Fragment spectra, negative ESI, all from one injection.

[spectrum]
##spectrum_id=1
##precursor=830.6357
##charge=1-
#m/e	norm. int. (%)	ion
89.024	43.8	C3H5O3-
101.024	37.1	C4H5O3-
113.024	20.2	C5H5O3-
119.035	47.1	C4H7O4-
131.035	5.5	C5H7O4-
143.035	6.2	C6H7O4-
149.047	3.1
161.046	7.7	C6H9O5-
179.056	14.1	C6H11O6-
225.222	3.0
266.249	8.3	C17H32NO-
279.233	38.5	C18H31O2-
279.269	3.2
294.248	3.8
295.302	6.2
341.307	6.1	C21H41O3-
366.337	11.2	C23H44NO2-
494.363	3.0
590.552	84.5	C38H72NO3-
591.553	11.5
608.563	44.3	C38H74NO4-
609.570	4.3
756.589	9.5
770.615	100.0	C44H84NO9- (loss of C2H4O2)
771.618	13.5
773.615	5.0	C44H85O10- (loss of C2H3NO)
Call: Likely formula C44H85NO9 ([M+CH3COO]-, ion C46H88NO11-). RT = 15.3 min CE 30.

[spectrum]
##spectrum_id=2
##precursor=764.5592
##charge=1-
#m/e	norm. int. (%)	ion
257.227	21.9	C19H29-
301.217	100.0	C20H29O2-
302.223	6.6
303.235	6.0
305.249	11.6	C20H33O2-
462.336	10.7	C24H49NO5P-
480.345	27.3	C24H51NO6P-
764.557	17.7	C44H79NO7P- (precursor)
Call: Tentative composition C44H79NO7P-. RT = 15.3 min CE 30.

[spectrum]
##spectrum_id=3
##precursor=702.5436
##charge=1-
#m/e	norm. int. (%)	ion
253.217	100.0	C16H29O2-
254.221	4.0
448.320	3.9
466.330	9.2	C23H49NO6P-
702.545	12.0	C39H77NO7P- (precursor)
Call: The ion is C39H77NO7P-. RT = 15.4 min CE 30.

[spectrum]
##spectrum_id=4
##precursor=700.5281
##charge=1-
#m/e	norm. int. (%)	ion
253.217	100.0	C16H29O2-
254.221	5.0
446.303	3.9
464.314	7.8	C23H47NO6P-
700.528	9.6	C39H75NO7P- (precursor)
Call: Likely formula C39H76NO7P ([M-H]-, ion C39H75NO7P-). RT = 15.1 min CE 30.

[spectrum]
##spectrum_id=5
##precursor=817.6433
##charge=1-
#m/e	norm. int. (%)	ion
168.043	22.0	C4H11NO4P-
743.607	100.0	C42H84N2O6P- (loss of C3H6O2)
744.610	12.9
Call: [M+CH3COO]- of SM 38:1;O2, C43H87N2O6P. RT = 15.1 min CE 30.

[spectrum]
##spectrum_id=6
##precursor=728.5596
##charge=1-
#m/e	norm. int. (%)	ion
281.249	100.0	C18H33O2-
282.251	6.9
446.303	4.4	C23H45NO5P-
464.314	8.4	C23H47NO6P-
728.559	11.0	C41H79NO7P- (precursor)
Call: Likely formula C41H80NO7P ([M-H]-, ion C41H79NO7P-). RT = 15.3 min CE 30.

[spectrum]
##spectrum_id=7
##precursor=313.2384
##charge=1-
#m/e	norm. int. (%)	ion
59.014	100.0	C2H3O2-
87.009	19.8	C3H3O3-
91.022	53.6
93.975	18.8
143.071	25.2	C7H11O3-
313.238	49.5	C18H33O4- (precursor)
Call: The ion is C18H33O4-. RT = 15.4 min CE 30.

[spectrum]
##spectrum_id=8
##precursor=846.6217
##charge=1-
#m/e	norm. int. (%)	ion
168.043	37.8	C4H11NO4P-
224.070	3.1
267.233	4.2	C17H31O2-
269.249	26.7	C17H33O2-
281.249	100.0	C18H33O2-
282.252	5.0
283.264	68.2	C18H35O2-
284.268	3.1
295.264	27.7	C19H35O2-
297.280	5.9	C19H37O2-
508.341	4.8	C25H51NO7P-
772.586	43.5	C43H83NO8P- (loss of C3H6O2)
773.617	88.5
Call: Fragments are those of a phosphatidylcholine. Mass fits PC 36:1, C44H86NO8P, as [M+CH3COO]-. Only the total of carbons and double bonds is known. RT = 15.4 min CE 30.

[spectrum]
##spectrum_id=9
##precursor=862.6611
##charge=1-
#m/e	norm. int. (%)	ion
101.024	29.9	C4H5O3-
113.025	16.2	C5H5O3-
119.035	44.3	C4H7O4-
143.036	5.2	C6H7O4-
161.046	6.8	C6H9O5-
179.057	16.5	C6H11O6-
309.320	4.6
355.324	11.9	C25H41N-•
405.087	4.9
405.745	4.3
410.364	100.0	C25H48NO3-
411.369	5.4
622.575	7.6
640.590	13.6	C39H78NO5-
644.337	4.8
802.641	50.4	C45H88NO10- (loss of C2H4O2)
803.634	5.7
Call: Likely formula C45H89NO10 ([M+CH3COO]-, ion C47H92NO12-). RT = 15.5 min CE 30.

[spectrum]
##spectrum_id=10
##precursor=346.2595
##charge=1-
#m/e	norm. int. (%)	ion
59.014	100.0	C2H3O2-
88.086	13.8
93.026	15.1
164.126	15.4
319.770	15.8
Call: The ion is C18H36NO5-. RT = 15.2 min CE 30.

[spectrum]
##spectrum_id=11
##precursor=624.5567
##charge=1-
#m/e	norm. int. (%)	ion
67.096	6.7
149.062	5.7	C9H9O2-
223.208	8.7
279.270	5.8
296.299	10.6
316.028	5.6
322.312	31.9	C21H40NO-
338.305	7.5
534.522	8.2
564.538	100.0	C36H70NO3- (loss of C2H4O2)
565.539	9.3
Call: Likely formula C36H71NO3 ([M+CH3COO]-, ion C38H74NO5-). Class: Sphingolipids. RT = 15.4 min CE 30.

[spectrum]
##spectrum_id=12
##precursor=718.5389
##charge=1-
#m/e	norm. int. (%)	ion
269.249	100.0	C17H33O2-
270.252	6.0
361.133	5.2
466.291	3.6
718.539	7.8	C39H77NO8P- (precursor)
Call: phosphatidylethanolamine; PE 17:0_17:0; C39H78NO8P; [M-H]-. The spectrum gives chain length, not branching or attachment site. RT = 15.1 min CE 30.

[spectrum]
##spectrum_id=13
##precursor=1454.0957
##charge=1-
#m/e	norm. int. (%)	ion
279.233	100.0	C18H31O2-
280.236	27.5
464.316	8.7
465.321	3.2
726.544	21.5
727.548	17.2
Call: The ion is C82H155N2O14P2-. Class: Glycerophospholipids. Another ion of the same compound would help confirm this. RT = 15.5 min CE 30.

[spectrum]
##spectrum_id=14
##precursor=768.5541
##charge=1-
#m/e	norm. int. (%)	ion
140.012	3.8
283.264	36.1	C18H35O2-
305.249	100.0	C20H33O2-
306.252	5.7
480.309	4.6	C23H47NO7P-
768.555	9.0	C43H79NO8P- (precursor)
Call: phosphatidylethanolamine; PE 18:0_20:3; C43H80NO8P; [M-H]-. Chain lengths come from the fragments; sn-positions and double-bond positions are open. RT = 15.1 min CE 30.

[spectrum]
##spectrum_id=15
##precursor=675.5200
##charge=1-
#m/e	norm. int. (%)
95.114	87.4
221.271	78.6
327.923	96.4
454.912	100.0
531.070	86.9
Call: Unassigned. RT = 15.2 min CE 30.

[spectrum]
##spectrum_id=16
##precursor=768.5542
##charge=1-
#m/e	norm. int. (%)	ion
140.012	3.3
196.039	3.3
277.217	100.0	C18H29O2-
277.256	3.7
278.223	3.4
311.296	41.5	C20H39O2-
508.344	4.2
768.561	7.1	C43H79NO8P- (precursor)
Call: [M-H]- of PE 18:3_20:0, C43H80NO8P (rule-based lipid annotation). Double-bond positions are not determined. RT = 15.4 min CE 30.

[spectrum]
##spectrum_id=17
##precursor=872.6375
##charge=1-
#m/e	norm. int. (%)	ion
295.264	100.0	C19H35O2-
296.269	5.9
520.337	3.1
798.603	16.5	C45H85NO8P- (loss of C3H6O2)
Call: PC 19:1_19:1, C46H88NO8P, [M+CH3COO]-; phosphatidylcholine by its class-specific fragments. Double-bond positions are not determined. RT = 15.1 min CE 30.

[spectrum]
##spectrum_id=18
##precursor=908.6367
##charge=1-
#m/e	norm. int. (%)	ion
121.030	11.0	C7H5O2-
168.043	7.1	C4H11NO4P-
224.069	7.4	C7H15NO5P-
257.230	13.9
281.249	7.1	C18H33O2-
301.218	100.0	C20H29O2-
325.311	68.9	C21H41O2-
550.391	12.7
691.681	6.1
741.122	7.7
773.619	12.0	C47H83NO7-•
834.602	24.6	C48H85NO8P- (loss of C3H6O2)
Call: Head-group and chain ions give phosphatidylcholine: PC 20:5_21:0, C49H88NO8P, [M+CH3COO]-. RT = 15.4 min CE 30.

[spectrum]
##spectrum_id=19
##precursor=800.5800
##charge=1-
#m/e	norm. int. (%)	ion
281.208	3.6
281.249	100.0	C18H33O2-
282.253	5.0
295.264	55.5	C19H35O2-
296.268	3.1
417.275	3.4
504.310	3.1
536.335	5.9	C26H51NO8P-
800.581	32.7	C44H83NO9P- (precursor)
Call: Likely formula C44H84NO9P ([M-H]-, ion C44H83NO9P-). RT = 15.4 min CE 30.

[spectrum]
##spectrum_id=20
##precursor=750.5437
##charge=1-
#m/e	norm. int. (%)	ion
140.012	3.1
259.243	8.4	C19H31-
303.233	100.0	C20H31O2-
304.236	6.3
446.305	5.9	C23H45NO5P-
464.314	17.0	C23H47NO6P-
750.544	7.3	C43H77NO7P- (precursor)
Call: The ion is C43H77NO7P-. RT = 15.1 min CE 30.

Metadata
Instrument: Thermo Orbitrap ID-X Tribrid
Method: negative mode lipidomics, C18
Run type: pooled QC
This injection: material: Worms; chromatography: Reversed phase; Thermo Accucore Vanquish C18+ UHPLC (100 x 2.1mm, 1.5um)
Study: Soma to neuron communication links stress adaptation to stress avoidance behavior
